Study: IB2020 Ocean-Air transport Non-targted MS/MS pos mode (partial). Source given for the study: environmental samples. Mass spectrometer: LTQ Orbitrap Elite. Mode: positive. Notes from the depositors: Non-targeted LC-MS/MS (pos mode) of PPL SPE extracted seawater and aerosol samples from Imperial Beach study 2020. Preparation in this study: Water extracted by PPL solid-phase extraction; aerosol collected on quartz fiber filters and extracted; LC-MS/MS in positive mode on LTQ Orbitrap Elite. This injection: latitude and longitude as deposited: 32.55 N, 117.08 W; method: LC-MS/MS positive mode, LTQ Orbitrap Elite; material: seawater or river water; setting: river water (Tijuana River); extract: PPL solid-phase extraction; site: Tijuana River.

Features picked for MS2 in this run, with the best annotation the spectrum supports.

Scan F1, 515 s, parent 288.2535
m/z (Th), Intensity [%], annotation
70.065, 4, C4H8N+
88.075, 100, C4H10NO+
89.078, 4, 
106.086, 31, C4H12NO2+
227.200, 63, C14H27O2+ loss of C2H7NO
228.204, 9, 
288.253, 34, C16H34NO3+ (precursor)
Interpretation: [M+H]+ of C16H33NO3: Lauryl diethanolamide, CCCCCCCCCCCC(=O)N(CCO)CCO, or an isomer much like it. Class: Fatty Acyls. Confidence 0.96.
Possible structures for C16H33NO3 [M+H]+ (probability): Lauryl diethanolamide, CCCCCCCCCCCC(=O)N(CCO)CCO 0.15 | not listed 0.85

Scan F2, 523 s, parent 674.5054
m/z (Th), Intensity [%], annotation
57.034, 5, C3H5O+
59.049, 76, C3H7O+
73.065, 7, C4H9O+
99.080, 6, C6H11O+
115.075, 14, C6H11O2+
117.054, 8, C5H9O3+
117.090, 100, C6H13O2+
145.086, 7, C7H13O3+
175.132, 27, C9H19O3+
233.175, 7, 
Interpretation: [M+NH4]+ of C33H68O12: PPG (11), CC(O)COC(C)COC(C)COC(C)COC(C)COC(C)COC(C)COC(C)COC(C)COC(C)COC(C)CO. Class: Organooxygen compounds. Confidence 0.92.
Possible structures for C33H68O12 [M+NH4]+ (probability): PPG (11), CC(O)COC(C)COC(C)COC(C)COC(C)COC(C)COC(C)COC(C)COC(C)COC(C)COC(C)CO 0.92 | not listed 0.08

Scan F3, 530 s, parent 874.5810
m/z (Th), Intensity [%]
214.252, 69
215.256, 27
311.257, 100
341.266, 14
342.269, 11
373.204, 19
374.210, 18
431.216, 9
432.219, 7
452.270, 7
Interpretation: Not annotated.
